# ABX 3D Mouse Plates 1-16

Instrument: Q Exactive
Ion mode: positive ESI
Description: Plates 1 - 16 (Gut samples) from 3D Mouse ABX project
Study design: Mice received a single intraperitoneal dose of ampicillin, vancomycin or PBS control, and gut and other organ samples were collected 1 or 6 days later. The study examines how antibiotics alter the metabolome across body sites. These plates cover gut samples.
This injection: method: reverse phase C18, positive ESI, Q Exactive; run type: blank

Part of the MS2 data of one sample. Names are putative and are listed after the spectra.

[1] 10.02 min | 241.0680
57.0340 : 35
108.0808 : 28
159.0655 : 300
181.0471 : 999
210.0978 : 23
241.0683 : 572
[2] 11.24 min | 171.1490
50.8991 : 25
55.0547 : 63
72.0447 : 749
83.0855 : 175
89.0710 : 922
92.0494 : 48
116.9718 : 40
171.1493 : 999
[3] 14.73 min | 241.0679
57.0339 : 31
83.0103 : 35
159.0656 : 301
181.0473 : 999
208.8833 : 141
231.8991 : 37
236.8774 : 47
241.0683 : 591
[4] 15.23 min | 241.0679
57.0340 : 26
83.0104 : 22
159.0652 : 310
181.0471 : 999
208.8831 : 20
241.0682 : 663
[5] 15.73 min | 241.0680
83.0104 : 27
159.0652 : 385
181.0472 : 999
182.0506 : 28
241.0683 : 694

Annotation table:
1 (241.0680): triacetin, CC(=O)OCC(COC(C)=O)OC(C)=O or a close isomer (C9H14O6, [M+Na]+). Class: Glycerolipids.
Peaks: 241.0683 = precursor; 181.0471 = C7H10NaO4+ (C2H4O2 lost); 159.0655 = C7H11O4+ (C2H3NaO2 lost)
Candidates for C9H14O6 [M+Na]+, with the chance of each: triacetin, CC(=O)OCC(COC(C)=O)OC(C)=O, p=0.47; not listed, p=0.53
2 (171.1490): Ion C9H19N2O+, likely [M+H]+ of C9H18N2O; structure open.
Peaks: 171.1493 = precursor; 92.0494 = C6H6N+ (C3H13NO lost); 89.0710 = C3H9N2O+ (C6H10 lost); 83.0855 = C6H11+ (C3H8N2O lost); 72.0447 = C3H6NO+ (C6H13N lost); 55.0547 = C4H7+
Candidates for C9H18N2O [M+H]+, with the chance of each: 3-Cyclohexyl-1,1-dimethylurea, CN(C)C(=O)NC1CCCCC1, p=0.14; not listed, p=0.86
3 (241.0679): triacetin, CC(=O)OCC(COC(C)=O)OC(C)=O or a close isomer (C9H14O6, [M+Na]+).
Peaks: 241.0683 = precursor; 181.0473 = C7H10NaO4+ (C2H4O2 lost); 159.0656 = C7H11O4+ (C2H3NaO2 lost)
Candidates for C9H14O6 [M+Na]+, with the chance of each: triacetin, CC(=O)OCC(COC(C)=O)OC(C)=O, p=0.45; not listed, p=0.55
4 (241.0679): triacetin, CC(=O)OCC(COC(C)=O)OC(C)=O or a close isomer (C9H14O6, [M+Na]+). Class: Glycerolipids.
Peaks: 241.0682 = precursor; 181.0471 = C7H10NaO4+ (C2H4O2 lost); 159.0652 = C7H11O4+ (C2H3NaO2 lost)
Candidates for C9H14O6 [M+Na]+, with the chance of each: triacetin, CC(=O)OCC(COC(C)=O)OC(C)=O, p=0.45; not listed, p=0.55
5 (241.0680): triacetin, CC(=O)OCC(COC(C)=O)OC(C)=O or a close isomer (C9H14O6, [M+Na]+). Class: Glycerolipids.
Peaks: 241.0683 = precursor; 181.0472 = C7H10NaO4+ (C2H4O2 lost); 159.0652 = C7H11O4+ (C2H3NaO2 lost)
Candidates for C9H14O6 [M+Na]+, with the chance of each: triacetin, CC(=O)OCC(COC(C)=O)OC(C)=O, p=0.45; not listed, p=0.55
